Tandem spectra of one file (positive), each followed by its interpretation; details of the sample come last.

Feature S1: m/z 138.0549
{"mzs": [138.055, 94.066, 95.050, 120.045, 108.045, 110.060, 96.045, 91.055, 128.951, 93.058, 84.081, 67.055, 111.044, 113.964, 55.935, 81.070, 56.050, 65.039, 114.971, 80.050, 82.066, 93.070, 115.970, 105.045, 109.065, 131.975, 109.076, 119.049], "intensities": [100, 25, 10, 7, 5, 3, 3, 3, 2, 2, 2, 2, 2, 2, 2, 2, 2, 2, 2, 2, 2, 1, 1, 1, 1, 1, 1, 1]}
Composition C7H8NO2+; not identified further. Estimated probability 1.00. RT 41 s.
Peaks: 56.050 = C3H6N+ (loss of C4H2O2); 65.039 = C5H5+ (loss of C2H3NO2); 67.055 = C5H7+ (loss of C2HNO2); 80.050 = C5H6N+ (loss of C2H2O2); 82.066 = C5H8N+ (loss of C2O2); 94.066 = C6H8N+ (loss of CO2); 95.050 = C6H7O+ (loss of HNCO); 96.045 = C5H6NO+ (loss of C2H2O); 108.045 = C6H6NO+ (loss of CH2O); 110.060 = C6H8NO+ (loss of CO); 111.044 = C6H7O2+ (loss of HCN); 120.045 = C7H6NO+ (loss of H2O); 138.055 = C7H8NO2+ precursor

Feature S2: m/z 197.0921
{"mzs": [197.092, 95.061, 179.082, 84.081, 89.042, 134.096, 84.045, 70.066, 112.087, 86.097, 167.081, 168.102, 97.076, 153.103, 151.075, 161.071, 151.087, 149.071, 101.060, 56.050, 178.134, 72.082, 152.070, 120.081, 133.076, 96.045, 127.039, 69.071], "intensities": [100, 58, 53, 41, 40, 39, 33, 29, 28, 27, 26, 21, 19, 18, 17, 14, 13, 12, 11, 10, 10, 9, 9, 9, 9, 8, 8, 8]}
Tentative composition C9H13N2O3+. Estimated probability 0.80. RT 44 s.
Peaks: 56.050 = C3H6N+ (loss of C6H7NO3); 69.071 = C5H9+ (loss of C4H4N2O3); 70.066 = C4H8N+ (loss of C5H5NO3); 72.082 = C4H10N+ (loss of C5H3NO3); 84.045 = C4H6NO+ (loss of C5H7NO2); 84.081 = C5H10N+ (loss of C4H3NO3); 95.061 = C5H7N2+ (loss of C4H6O3); 96.045 = C5H6NO+ (loss of C4H7NO2); 97.076 = C5H9N2+ (loss of C4H4O3); 101.060 = C5H9O2+ (loss of C4H4N2O); 120.081 = C8H10N+ (loss of CH3NO3); 127.039 = C6H7O3+ (loss of C3H6N2); 133.076 = C8H9N2+ (loss of CH2O2 + H2O); 149.071 = C8H9N2O+ (loss of CH4O2); 151.087 = C8H11N2O+ (loss of CH2O2); 152.070 = C8H10NO2+ (loss of CH3NO); 153.103 = C8H13N2O+ (loss of CO2); 161.071 = C9H9N2O+ (loss of 2 H2O); 167.081 = C8H11N2O2+ (loss of CH2O); 179.082 = C9H11N2O2+ (loss of H2O); 197.092 = C9H13N2O3+ precursor

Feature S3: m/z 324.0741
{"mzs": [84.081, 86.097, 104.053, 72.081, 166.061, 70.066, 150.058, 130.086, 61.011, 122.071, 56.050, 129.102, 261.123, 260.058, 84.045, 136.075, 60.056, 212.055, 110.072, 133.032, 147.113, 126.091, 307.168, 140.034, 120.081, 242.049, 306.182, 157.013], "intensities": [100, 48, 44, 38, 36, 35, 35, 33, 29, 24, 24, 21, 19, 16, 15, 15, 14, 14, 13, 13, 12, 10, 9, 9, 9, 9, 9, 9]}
Ion C11H18NO8S+, likely [M+H]+ of C11H17NO8S; structure open. Estimated probability 0.97. RT 47 s.
Peaks: 56.050 = C3H6N+; 61.011 = C2H5S+; 70.066 = C4H8N+; 72.081 = C4H10N+; 84.045 = C4H6NO+; 84.081 = C5H10N+; 86.097 = C5H12N+; 104.053 = C4H10NS+; 120.081 = C8H10N+; 126.091 = C7H12NO+ (loss of C4H6O7S); 130.086 = C6H12NO2+ (loss of C5H6O6S); 133.032 = C5H9O2S+ (loss of C6H9NO6); 136.075 = C8H10NO+ (loss of C3H8O7S); 140.034 = C6H6NO3+ (loss of C5H12O5S); 150.058 = C5H12NO2S+ (loss of C6H6O6); 157.013 = C6H5O5+ (loss of C5H13NO3S); 212.055 = C9H10NO5+ (loss of C2H8O3S); 242.049 = C10H12NO4S+ (loss of CH6O4); 260.058 = C10H14NO5S+ (loss of CH2O2 + H2O)
Candidates for C11H17NO8S [M+H]+, with the chance of each: CSCCC(NC(=O)CC(O)(CC(=O)O)C(=O)O)C(=O)O 0.27; CSCCC(NC(=O)C(O)(CC(=O)O)CC(=O)O)C(=O)O 0.16; CSCCC(N)C(=O)OC(=O)CC(O)(CC(=O)O)C(=O)O 0.03; other 0.54

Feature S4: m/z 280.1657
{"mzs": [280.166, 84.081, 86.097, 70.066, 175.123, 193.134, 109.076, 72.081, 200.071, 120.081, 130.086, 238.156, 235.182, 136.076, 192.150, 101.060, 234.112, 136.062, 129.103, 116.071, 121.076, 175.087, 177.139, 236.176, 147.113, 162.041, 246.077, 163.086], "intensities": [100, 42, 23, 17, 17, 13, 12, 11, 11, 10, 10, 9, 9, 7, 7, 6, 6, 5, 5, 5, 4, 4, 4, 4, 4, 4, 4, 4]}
Composition C14H22N3O3+; not identified further. Estimated probability 0.98. RT 49 s.
Peaks: 70.066 = C4H8N+; 72.081 = C4H10N+; 84.081 = C5H10N+ (loss of C9H12N2O3); 86.097 = C5H12N+ (loss of C9H10N2O3); 101.060 = C5H9O2+ (loss of C9H13N3O); 109.076 = C6H9N2+ (loss of C8H13NO3); 116.071 = C5H10NO2+ (loss of C9H12N2O); 120.081 = C8H10N+ (loss of C6H12N2O3); 121.076 = C7H9N2+ (loss of C7H13NO3); 129.103 = C6H13N2O+ (loss of C8H9NO2); 130.086 = C6H12NO2+ (loss of C8H10N2O); 136.076 = C8H10NO+ (loss of C6H12N2O2); 147.113 = C6H15N2O2+ (loss of C8H7NO); 163.086 = C9H11N2O+ (loss of C5H11NO2); 175.087 = C10H11N2O+ (loss of C4H11NO2); 175.123 = C11H15N2+ (loss of C3H7NO3); 177.139 = C11H17N2+ (loss of C3H5NO3); 192.150 = C11H18N3+ (loss of C3H4O3); 193.134 = C11H17N2O+ (loss of C3H5NO2); 236.176 = C13H22N3O+ (loss of CO2); 238.156 = C12H20N3O2+ (loss of C2H2O); 280.166 = C14H22N3O3+ precursor

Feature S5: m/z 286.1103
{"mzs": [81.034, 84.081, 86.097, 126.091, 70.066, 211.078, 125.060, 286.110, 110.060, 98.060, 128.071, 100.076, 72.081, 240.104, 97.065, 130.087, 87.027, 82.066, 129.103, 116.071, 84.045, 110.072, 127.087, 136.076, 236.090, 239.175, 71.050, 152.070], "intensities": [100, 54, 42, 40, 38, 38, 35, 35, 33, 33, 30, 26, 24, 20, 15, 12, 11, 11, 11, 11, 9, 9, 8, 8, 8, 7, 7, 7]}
C13H20NO4S+ fits the precursor and fragments; [M+H]+ of C13H19NO4S. Structure not assigned. RT 50 s.
Peaks: 70.066 = C4H8N+; 71.050 = C4H7O+; 72.081 = C4H10N+; 81.034 = C5H5O+; 82.066 = C5H8N+; 84.045 = C4H6NO+; 84.081 = C5H10N+; 86.097 = C5H12N+; 87.027 = C4H7S+ (loss of C9H13NO4); 97.065 = C6H9O+ (loss of C7H11NO3S); 98.060 = C5H8NO+ (loss of C8H12O3S); 100.076 = C5H10NO+ (loss of C8H10O3S); 110.060 = C6H8NO+ (loss of C7H12O3S); 116.071 = C5H10NO2+ (loss of C8H10O2S); 125.060 = C7H9O2+ (loss of C6H11NO2S); 126.091 = C7H12NO+ (loss of C6H8O3S); 128.071 = C6H10NO2+ (loss of C7H10O2S); 130.087 = C6H12NO2+ (loss of C7H8O2S); 136.076 = C8H10NO+ (loss of C5H10O3S); 152.070 = C8H10NO2+ (loss of C5H10O2S); 211.078 = C11H15O2S+ (loss of C2H5NO2); 286.110 = C13H20NO4S+ precursor

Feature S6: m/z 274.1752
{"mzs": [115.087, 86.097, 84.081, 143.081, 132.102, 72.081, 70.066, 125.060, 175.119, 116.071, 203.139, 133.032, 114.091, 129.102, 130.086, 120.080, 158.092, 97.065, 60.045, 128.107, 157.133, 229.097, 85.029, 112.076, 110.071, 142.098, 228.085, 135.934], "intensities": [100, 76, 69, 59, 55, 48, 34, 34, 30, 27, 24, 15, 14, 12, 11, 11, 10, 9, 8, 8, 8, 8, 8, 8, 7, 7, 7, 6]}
Ion C12H24N3O4+, likely [M+H]+ of C12H23N3O4; structure open. Estimated probability 0.95. RT 52 s.
Peaks: 60.045 = C2H6NO+; 70.066 = C4H8N+; 72.081 = C4H10N+; 84.081 = C5H10N+ (loss of C7H14N2O4); 85.029 = C4H5O2+ (loss of C8H19N3O2); 86.097 = C5H12N+ (loss of C7H12N2O4); 97.065 = C6H9O+ (loss of C6H15N3O3); 110.071 = C5H8N3+ (loss of C7H16O4); 112.076 = C6H10NO+ (loss of C6H14N2O3); 114.091 = C6H12NO+ (loss of C6H12N2O3); 115.087 = C5H11N2O+ (loss of C7H13NO3); 116.071 = C5H10NO2+ (loss of C7H14N2O2); 120.080 = C8H10N+ (loss of C4H14N2O4); 125.060 = C7H9O2+ (loss of C5H15N3O2); 128.107 = C7H14NO+ (loss of C5H10N2O3); 129.102 = C6H13N2O+ (loss of C6H11NO3); 130.086 = C6H12NO2+ (loss of C6H12N2O2); 132.102 = C6H14NO2+ (loss of C6H10N2O2); 142.098 = C6H12N3O+ (loss of C6H12O3); 143.081 = C6H11N2O2+ (loss of C6H13NO2); 157.133 = C8H17N2O+ (loss of C4H7NO3); 158.092 = C6H12N3O2+ (loss of C6H12O2); 203.139 = C9H19N2O3+ (loss of C3H5NO)

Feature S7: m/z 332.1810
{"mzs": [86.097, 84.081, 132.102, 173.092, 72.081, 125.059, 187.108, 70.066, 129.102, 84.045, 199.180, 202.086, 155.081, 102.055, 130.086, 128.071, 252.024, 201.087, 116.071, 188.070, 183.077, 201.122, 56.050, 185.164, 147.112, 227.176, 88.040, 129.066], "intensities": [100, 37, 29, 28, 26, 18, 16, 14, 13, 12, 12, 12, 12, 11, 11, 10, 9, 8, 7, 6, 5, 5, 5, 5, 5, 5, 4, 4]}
Ion C14H26N3O6+, likely [M+H]+ of C14H25N3O6; structure open. Estimated probability 0.96. RT 54 s.
Peaks: 56.050 = C3H6N+; 70.066 = C4H8N+; 72.081 = C4H10N+; 84.045 = C4H6NO+; 84.081 = C5H10N+; 86.097 = C5H12N+; 88.040 = C3H6NO2+; 102.055 = C4H8NO2+; 116.071 = C5H10NO2+; 125.059 = C7H9O2+; 128.071 = C6H10NO2+; 129.066 = C5H9N2O2+; 129.102 = C6H13N2O+; 130.086 = C6H12NO2+; 132.102 = C6H14NO2+; 147.112 = C6H15N2O2+ (loss of C8H11NO4); 155.081 = C7H11N2O2+ (loss of C7H15NO4); 173.092 = C7H13N2O3+ (loss of C7H13NO3); 183.077 = C8H11N2O3+ (loss of C6H15NO3); 187.108 = C8H15N2O3+ (loss of C6H11NO3); 188.070 = C11H10NO2+ (loss of C3H16N2O4); 199.180 = C11H23N2O+ (loss of C3H3NO5); 201.087 = C8H13N2O4+ (loss of C6H13NO2); 202.086 = C12H12NO2+ (loss of C2H14N2O4); 227.176 = C12H23N2O2+ (loss of C2H3NO4)
Candidates for C14H25N3O6 [M+H]+, with the chance of each: Glu-Ala-Leu, CC(C)CC(NC(=O)C(C)NC(=O)C(N)CCC(=O)O)C(=O)O 0.17; Glu-Ala-Ile, CCC(C)C(NC(=O)C(C)NC(=O)C(N)CCC(=O)O)C(=O)O 0.12; other 0.71

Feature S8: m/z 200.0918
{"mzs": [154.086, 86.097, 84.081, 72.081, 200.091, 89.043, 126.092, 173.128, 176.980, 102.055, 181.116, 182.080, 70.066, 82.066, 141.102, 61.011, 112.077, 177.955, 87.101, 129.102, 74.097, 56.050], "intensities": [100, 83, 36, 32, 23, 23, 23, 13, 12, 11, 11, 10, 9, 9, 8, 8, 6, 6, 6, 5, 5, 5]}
Composition C9H14NO4+; not identified further. Estimated probability 1.00. RT 54 s.
Peaks: 56.050 = C3H6N+ (loss of C6H8O4); 70.066 = C4H8N+ (loss of C5H6O4); 72.081 = C4H10N+ (loss of C5H4O4); 82.066 = C5H8N+ (loss of C4H6O4); 84.081 = C5H10N+ (loss of C4H4O4); 86.097 = C5H12N+ (loss of C4H2O4); 102.055 = C4H8NO2+ (loss of C5H6O2); 112.077 = C6H10NO+ (loss of C3H4O3); 126.092 = C7H12NO+ (loss of C2H2O3); 154.086 = C8H12NO2+ (loss of CH2O2); 200.091 = C9H14NO4+ precursor
Candidates for C9H13NO4 [M+H]+, with the chance of each: 1-(2-oxopropanoyl)piperidine-2-carboxylic acid, CC(=O)C(=O)N1CCCCC1C(=O)O 0.33; 1-(2-oxobutanoyl)pyrrolidine-2-carboxylic acid, CCC(=O)C(=O)N1CCCC1C(=O)O 0.05; other 0.62

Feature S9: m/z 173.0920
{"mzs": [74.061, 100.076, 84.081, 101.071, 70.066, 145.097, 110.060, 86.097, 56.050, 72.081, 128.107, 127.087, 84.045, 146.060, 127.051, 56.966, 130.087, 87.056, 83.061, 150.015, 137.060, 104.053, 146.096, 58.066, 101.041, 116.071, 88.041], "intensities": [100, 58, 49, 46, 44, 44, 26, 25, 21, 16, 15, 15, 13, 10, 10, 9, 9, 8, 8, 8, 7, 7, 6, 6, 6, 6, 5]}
Composition C7H13N2O3+; not identified further. Estimated probability 1.00. May be an in-source fragment of S7. RT 56 s.
Peaks: 56.050 = C3H6N+ (loss of C4H7NO3); 58.066 = C3H8N+ (loss of C4H5NO3); 70.066 = C4H8N+ (loss of C3H5NO3); 72.081 = C4H10N+ (loss of C3H3NO3); 74.061 = C3H8NO+ (loss of C4H5NO2); 83.061 = C4H7N2+ (loss of C3H6O3); 84.045 = C4H6NO+ (loss of C3H7NO2); 84.081 = C5H10N+ (loss of C2H3NO3); 86.097 = C5H12N+ (loss of C2HNO3); 87.056 = C3H7N2O+ (loss of C4H6O2); 100.076 = C5H10NO+ (loss of C2H3NO2); 101.071 = C4H9N2O+ (loss of C3H4O2); 110.060 = C6H8NO+ (loss of CH5NO2); 116.071 = C5H10NO2+ (loss of C2H3NO); 127.051 = C5H7N2O2+ (loss of C2H6O); 127.087 = C6H11N2O+ (loss of CH2O2); 130.087 = C6H12NO2+ (loss of HNCO); 145.097 = C6H13N2O2+ (loss of CO)

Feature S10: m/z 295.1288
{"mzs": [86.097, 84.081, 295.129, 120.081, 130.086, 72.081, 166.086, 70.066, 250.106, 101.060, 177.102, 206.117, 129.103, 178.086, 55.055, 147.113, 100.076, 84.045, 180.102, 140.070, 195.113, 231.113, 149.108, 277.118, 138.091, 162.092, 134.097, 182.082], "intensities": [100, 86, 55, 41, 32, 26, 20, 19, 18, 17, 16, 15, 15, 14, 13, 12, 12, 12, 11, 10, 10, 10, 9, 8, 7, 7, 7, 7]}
Ion C14H19N2O5+, likely [M+H]+ of C14H18N2O5; structure open. Estimated probability 0.89. RT 62 s.
Peaks: 55.055 = C4H7+; 70.066 = C4H8N+; 72.081 = C4H10N+; 84.045 = C4H6NO+; 84.081 = C5H10N+; 86.097 = C5H12N+; 100.076 = C5H10NO+ (loss of C9H9NO4); 101.060 = C5H9O2+ (loss of C9H10N2O3); 120.081 = C8H10N+ (loss of C6H9NO5); 129.103 = C6H13N2O+ (loss of C8H6O4); 130.086 = C6H12NO2+ (loss of C8H7NO3); 134.097 = C9H12N+ (loss of C5H7NO5); 138.091 = C8H12NO+ (loss of C6H7NO4); 140.070 = C7H10NO2+ (loss of C7H9NO3); 147.113 = C6H15N2O2+ (loss of C8H4O3); 149.108 = C9H13N2+ (loss of C5H6O5); 162.092 = C10H12NO+ (loss of C4H7NO4); 166.086 = C9H12NO2+ (loss of C5H7NO3); 177.102 = C10H13N2O+ (loss of C4H6O4); 178.086 = C10H12NO2+ (loss of C4H7NO3); 180.102 = C10H14NO2+ (loss of C4H5NO3); 182.082 = C9H12NO3+ (loss of C5H7NO2); 195.113 = C10H15N2O2+ (loss of C4H4O3); 206.117 = C12H16NO2+ (loss of C2H3NO3); 231.113 = C13H15N2O2+ (loss of CH2O2 + H2O); 277.118 = C14H17N2O4+ (loss of H2O); 295.129 = C14H19N2O5+ precursor

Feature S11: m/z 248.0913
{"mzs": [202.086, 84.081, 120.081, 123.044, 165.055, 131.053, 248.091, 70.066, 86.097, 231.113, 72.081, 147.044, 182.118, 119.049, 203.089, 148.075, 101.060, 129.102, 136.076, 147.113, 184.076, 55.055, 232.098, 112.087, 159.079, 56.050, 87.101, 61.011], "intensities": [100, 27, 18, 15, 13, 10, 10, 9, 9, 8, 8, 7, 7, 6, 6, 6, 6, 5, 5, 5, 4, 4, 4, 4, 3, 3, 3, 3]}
Ion C13H14NO4+, likely [M+H]+ of C13H13NO4; structure open. Estimated probability 0.85. RT 66 s.
Peaks: 55.055 = C4H7+ (loss of C9H7NO4); 70.066 = C4H8N+ (loss of C9H6O4); 84.081 = C5H10N+ (loss of C8H4O4); 101.060 = C5H9O2+ (loss of C8H5NO2); 119.049 = C8H7O+ (loss of C5H7NO3); 120.081 = C8H10N+ (loss of C5H4O4); 123.044 = C7H7O2+ (loss of C6H7NO2); 136.076 = C8H10NO+ (loss of C5H4O3); 147.044 = C9H7O2+ (loss of C4H7NO2); 148.075 = C9H10NO+ (loss of C4H4O3); 165.055 = C9H9O3+ (loss of C4H5NO); 184.076 = C12H10NO+ (loss of CH2O2 + H2O); 202.086 = C12H12NO2+ (loss of CH2O2); 248.091 = C13H14NO4+ precursor
Candidates for C13H13NO4 [M+H]+, with the chance of each: 2-(but-2-ynoylamino)-3-(4-hydroxyphenyl)propanoic acid, CC#CC(=O)NC(Cc1ccc(O)cc1)C(=O)O 0.45; other 0.55

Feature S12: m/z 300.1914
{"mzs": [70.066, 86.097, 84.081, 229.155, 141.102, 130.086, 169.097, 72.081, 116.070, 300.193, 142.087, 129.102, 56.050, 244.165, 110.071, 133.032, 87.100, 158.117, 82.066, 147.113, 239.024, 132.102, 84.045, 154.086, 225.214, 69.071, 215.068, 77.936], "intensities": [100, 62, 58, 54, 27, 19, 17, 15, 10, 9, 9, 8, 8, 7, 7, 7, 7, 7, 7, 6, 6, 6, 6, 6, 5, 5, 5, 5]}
Ion C14H26N3O4+, likely [M+H]+ of C14H25N3O4; structure open. Class: Carboxylic acids and derivatives. Estimated probability 0.94. RT 70 s.
Peaks: 56.050 = C3H6N+; 69.071 = C5H9+; 70.066 = C4H8N+; 72.081 = C4H10N+; 82.066 = C5H8N+; 84.045 = C4H6NO+; 84.081 = C5H10N+; 86.097 = C5H12N+; 110.071 = C5H8N3+ (loss of C9H18O4); 116.070 = C5H10NO2+ (loss of C9H16N2O2); 129.102 = C6H13N2O+ (loss of C8H13NO3); 130.086 = C6H12NO2+ (loss of C8H14N2O2); 132.102 = C6H14NO2+ (loss of C8H12N2O2); 141.102 = C7H13N2O+ (loss of C7H13NO3); 142.087 = C7H12NO2+ (loss of C7H14N2O2); 147.113 = C6H15N2O2+ (loss of C8H11NO2); 154.086 = C8H12NO2+ (loss of C6H14N2O2); 169.097 = C8H13N2O2+ (loss of C6H13NO2); 229.155 = C11H21N2O3+ (loss of C3H5NO); 300.193 = C14H26N3O4+ precursor
Candidates for C14H25N3O4 [M+H]+, with the chance of each: Ala-Ile-Pro, CCC(C)C(NC(=O)C(C)N)C(=O)N1CCCC1C(=O)O 0.17; Ile-Ala-Pro, CCC(C)C(N)C(=O)NC(C)C(=O)N1CCCC1C(=O)O 0.07; Leu-Ala-Pro, CC(C)CC(N)C(=O)NC(C)C(=O)N1CCCC1C(=O)O 0.06; other 0.70

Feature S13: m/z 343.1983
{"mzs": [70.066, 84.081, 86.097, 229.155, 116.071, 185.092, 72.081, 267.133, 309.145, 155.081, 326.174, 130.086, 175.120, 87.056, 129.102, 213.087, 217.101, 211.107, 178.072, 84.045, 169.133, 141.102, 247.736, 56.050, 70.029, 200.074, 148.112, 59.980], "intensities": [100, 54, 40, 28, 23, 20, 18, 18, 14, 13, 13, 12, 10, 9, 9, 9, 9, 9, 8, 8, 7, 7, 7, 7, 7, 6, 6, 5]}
Ion C15H27N4O5+, likely [M+H]+ of C15H26N4O5; structure open. Estimated probability 0.91. RT 72 s.
Peaks: 56.050 = C3H6N+; 70.029 = C3H4NO+; 70.066 = C4H8N+; 72.081 = C4H10N+; 84.045 = C4H6NO+; 84.081 = C5H10N+; 86.097 = C5H12N+; 87.056 = C3H7N2O+; 116.071 = C5H10NO2+; 129.102 = C6H13N2O+; 130.086 = C6H12NO2+; 141.102 = C7H13N2O+; 148.112 = C10H14N+ (loss of C5H13N3O5); 155.081 = C7H11N2O2+ (loss of C8H16N2O3); 175.120 = C6H15N4O2+ (loss of C9H12O3); 178.072 = C6H12NO5+ (loss of C9H15N3); 185.092 = C8H13N2O3+ (loss of C7H14N2O2); 211.107 = C10H15N2O3+ (loss of C5H12N2O2); 213.087 = C9H13N2O4+ (loss of C6H14N2O); 229.155 = C11H21N2O3+ (loss of C4H6N2O2); 267.133 = C13H19N2O4+ (loss of C2H8N2O)

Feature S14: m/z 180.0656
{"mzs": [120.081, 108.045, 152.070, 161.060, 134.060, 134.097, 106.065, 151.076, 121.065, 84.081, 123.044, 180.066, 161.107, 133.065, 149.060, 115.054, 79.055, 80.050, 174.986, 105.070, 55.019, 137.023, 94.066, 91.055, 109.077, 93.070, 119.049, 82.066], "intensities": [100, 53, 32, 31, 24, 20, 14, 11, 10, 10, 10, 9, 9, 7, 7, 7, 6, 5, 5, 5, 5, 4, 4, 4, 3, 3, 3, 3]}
Composition C9H10NO3+; not identified further. Estimated probability 0.99. RT 73 s.
Peaks: 55.019 = C3H3O+ (loss of C6H7NO2); 79.055 = C6H7+ (loss of C3H3NO3); 80.050 = C5H6N+ (loss of C4H4O3); 105.070 = C8H9+ (loss of CHNO3); 106.065 = C7H8N+ (loss of C2H2O3); 108.045 = C6H6NO+ (loss of C3H4O2); 121.065 = C8H9O+ (loss of CHNO2); 123.044 = C7H7O2+ (loss of C2H3NO); 134.060 = C8H8NO+ (loss of CH2O2); 137.023 = C7H5O3+ (loss of C2H5N); 152.070 = C8H10NO2+ (loss of CO); 180.066 = C9H10NO3+ precursor

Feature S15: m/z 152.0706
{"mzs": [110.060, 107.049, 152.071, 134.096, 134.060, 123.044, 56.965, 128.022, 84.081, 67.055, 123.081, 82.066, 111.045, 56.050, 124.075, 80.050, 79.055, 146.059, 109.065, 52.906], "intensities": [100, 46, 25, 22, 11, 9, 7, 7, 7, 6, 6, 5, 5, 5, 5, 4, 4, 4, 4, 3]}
Composition C8H10NO2+; not identified further. Estimated probability 1.00. RT 83 s.
Peaks: 56.050 = C3H6N+ (loss of C5H4O2); 67.055 = C5H7+ (loss of C3H3NO2); 79.055 = C6H7+ (loss of C2H3NO2); 80.050 = C5H6N+ (loss of C3H4O2); 82.066 = C5H8N+ (loss of C3H2O2); 107.049 = C7H7O+ (loss of CH3NO); 109.065 = C7H9O+ (loss of HNCO); 110.060 = C6H8NO+ (loss of C2H2O); 111.045 = C6H7O2+ (loss of C2H3N); 123.044 = C7H7O2+ (loss of CH3N); 124.075 = C7H10NO+ (loss of CO); 134.060 = C8H8NO+ (loss of H2O); 152.071 = C8H10NO2+ precursor

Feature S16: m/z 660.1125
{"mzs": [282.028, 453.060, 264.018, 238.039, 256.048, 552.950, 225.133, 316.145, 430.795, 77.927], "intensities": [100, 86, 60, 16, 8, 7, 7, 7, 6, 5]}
Unknown. RT 91 s.

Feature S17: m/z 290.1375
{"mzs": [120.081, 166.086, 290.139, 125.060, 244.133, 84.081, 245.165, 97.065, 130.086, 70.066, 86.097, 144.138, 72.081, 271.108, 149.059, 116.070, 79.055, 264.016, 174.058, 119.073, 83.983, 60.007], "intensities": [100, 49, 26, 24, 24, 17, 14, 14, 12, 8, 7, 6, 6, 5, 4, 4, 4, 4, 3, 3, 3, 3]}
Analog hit: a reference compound | CCCC=CC(=O)NC(Cc1ccccc1)C(=O)O | [M+H]+ | delta +27.9949 | +CO. That gives C16H19NO4 ([M+H]+). The link is tentative. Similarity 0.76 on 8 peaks. RT 91 s.
Peaks: 86.097 = C5H12N+; 97.065 = C6H9O+ (loss of C10H11NO3); 116.070 = C5H10NO2+ (loss of C11H10O2); 120.081 = C8H10N+ (loss of C8H10O4); 125.060 = C7H9O2+ (loss of C9H11NO2); 149.059 = C9H9O2+ (loss of C7H11NO2); 166.086 = C9H12NO2+ (loss of C7H8O2); 244.133 = C15H18NO2+ (loss of CH2O2); 290.139 = C16H20NO4+ precursor

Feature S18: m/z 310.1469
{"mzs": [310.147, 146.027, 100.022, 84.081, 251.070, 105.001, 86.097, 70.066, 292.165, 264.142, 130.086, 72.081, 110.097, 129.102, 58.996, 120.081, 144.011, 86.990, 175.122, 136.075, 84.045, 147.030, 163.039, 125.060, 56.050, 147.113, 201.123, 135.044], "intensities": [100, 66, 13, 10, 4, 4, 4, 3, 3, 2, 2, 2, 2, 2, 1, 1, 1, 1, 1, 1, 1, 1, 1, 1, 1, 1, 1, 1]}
Formula only (level 4): C16H23NO3S, [M+H]+. RT 116 s.
Peaks: 84.081 = C5H10N+; 86.097 = C5H12N+; 100.022 = C4H6NS+; 105.001 = C3H5O2S+; 146.027 = C5H8NO2S+ (loss of C11H16O); 310.147 = C16H24NO3S+ precursor

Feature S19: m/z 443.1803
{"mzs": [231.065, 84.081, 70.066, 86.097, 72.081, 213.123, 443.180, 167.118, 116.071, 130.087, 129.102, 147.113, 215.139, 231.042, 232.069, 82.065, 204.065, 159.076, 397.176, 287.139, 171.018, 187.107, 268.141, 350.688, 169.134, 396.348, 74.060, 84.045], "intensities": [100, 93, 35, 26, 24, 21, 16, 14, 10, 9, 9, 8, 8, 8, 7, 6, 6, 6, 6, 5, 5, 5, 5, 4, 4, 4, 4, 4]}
Level 4: C23H26N2O7 | [M+H]+. RT 122 s.
Peaks: 70.066 = C4H8N+; 72.081 = C4H10N+; 74.060 = C3H8NO+; 82.065 = C5H8N+; 84.045 = C4H6NO+; 84.081 = C5H10N+; 86.097 = C5H12N+; 116.071 = C5H10NO2+; 129.102 = C6H13N2O+; 130.087 = C6H12NO2+; 147.113 = C6H15N2O2+; 159.076 = C6H11N2O3+; 167.118 = C9H15N2O+; 169.134 = C9H17N2O+; 204.065 = C11H10NO3+; 213.123 = C10H17N2O3+; 215.139 = C10H19N2O3+; 231.065 = C13H11O4+; 287.139 = C16H19N2O3+ (loss of C7H8O4); 397.176 = C22H25N2O5+ (loss of CH2O2); 443.180 = C23H27N2O7+ precursor

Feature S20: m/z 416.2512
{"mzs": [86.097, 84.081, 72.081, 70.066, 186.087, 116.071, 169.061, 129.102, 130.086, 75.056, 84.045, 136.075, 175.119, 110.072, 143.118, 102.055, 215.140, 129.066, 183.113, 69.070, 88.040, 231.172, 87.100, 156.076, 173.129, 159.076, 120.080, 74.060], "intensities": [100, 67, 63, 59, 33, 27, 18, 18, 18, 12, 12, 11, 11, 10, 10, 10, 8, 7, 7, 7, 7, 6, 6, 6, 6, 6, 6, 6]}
Ion C18H34N5O6+, likely [M+H]+ of C18H33N5O6; structure open. Estimated probability 0.97. RT 125 s.
Peaks: 69.070 = C5H9+; 70.066 = C4H8N+; 72.081 = C4H10N+; 74.060 = C3H8NO+; 75.056 = C2H7N2O+; 84.045 = C4H6NO+; 84.081 = C5H10N+; 86.097 = C5H12N+; 88.040 = C3H6NO2+; 102.055 = C4H8NO2+; 110.072 = C5H8N3+; 116.071 = C5H10NO2+; 120.080 = C8H10N+; 129.066 = C5H9N2O2+; 129.102 = C6H13N2O+; 130.086 = C6H12NO2+; 136.075 = C8H10NO+; 143.118 = C7H15N2O+; 156.076 = C6H10N3O2+; 169.061 = C7H9N2O3+; 173.129 = C8H17N2O2+; 175.119 = C6H15N4O2+; 183.113 = C9H15N2O2+; 186.087 = C7H12N3O3+; 215.140 = C10H19N2O3+

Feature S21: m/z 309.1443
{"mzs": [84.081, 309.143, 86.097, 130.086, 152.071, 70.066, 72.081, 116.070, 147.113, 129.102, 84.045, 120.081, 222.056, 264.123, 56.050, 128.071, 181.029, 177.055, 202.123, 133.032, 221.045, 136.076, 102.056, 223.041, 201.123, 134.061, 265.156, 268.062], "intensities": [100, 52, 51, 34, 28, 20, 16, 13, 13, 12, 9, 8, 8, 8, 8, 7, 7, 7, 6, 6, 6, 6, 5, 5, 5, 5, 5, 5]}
No annotation. RT 129 s.

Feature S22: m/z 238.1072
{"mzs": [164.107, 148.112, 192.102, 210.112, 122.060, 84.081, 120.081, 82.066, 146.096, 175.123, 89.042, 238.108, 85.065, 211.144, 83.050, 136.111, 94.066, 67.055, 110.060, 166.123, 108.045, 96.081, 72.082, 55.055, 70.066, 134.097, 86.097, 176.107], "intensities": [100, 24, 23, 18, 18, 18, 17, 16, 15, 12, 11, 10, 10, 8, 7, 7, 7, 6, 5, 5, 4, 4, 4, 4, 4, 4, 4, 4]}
Ion C12H16NO4+, likely [M+H]+ of C12H15NO4; structure open. Estimated probability 0.76. RT 140 s.
Peaks: 67.055 = C5H7+ (loss of C7H9NO4); 82.066 = C5H8N+ (loss of C7H8O4); 83.050 = C5H7O+ (loss of C7H9NO3); 84.081 = C5H10N+ (loss of C7H6O4); 85.065 = C5H9O+ (loss of C7H7NO3); 94.066 = C6H8N+ (loss of C6H8O4); 96.081 = C6H10N+ (loss of C6H6O4); 108.045 = C6H6NO+ (loss of C6H10O3); 110.060 = C6H8NO+ (loss of C6H8O3); 120.081 = C8H10N+ (loss of C4H6O4); 122.060 = C7H8NO+ (loss of C5H8O3); 136.111 = C9H14N+ (loss of C3H2O4); 146.096 = C10H12N+ (loss of C2H4O4); 148.112 = C10H14N+ (loss of C2H2O4); 164.107 = C10H14NO+ (loss of C2H2O3); 166.123 = C10H16NO+ (loss of C2O3); 192.102 = C11H14NO2+ (loss of CH2O2); 210.112 = C11H16NO3+ (loss of CO); 238.108 = C12H16NO4+ precursor

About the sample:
Species: Rattus norvegicus
Mass spectrometer: Q Exactive
Preparation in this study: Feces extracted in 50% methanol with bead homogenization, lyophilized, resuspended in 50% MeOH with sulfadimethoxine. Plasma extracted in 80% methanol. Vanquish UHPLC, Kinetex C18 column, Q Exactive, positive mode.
Time: time point 1
Strain: Sprague Dawley
Treatment: control diet
Latitude and longitude as deposited: 42.06 N, 87.67 W
Material: feces
Extract: methanol-water methanol-water (1:1)
Method: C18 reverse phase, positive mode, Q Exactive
Project: ONR Primary - Stool and Plasma
Accession: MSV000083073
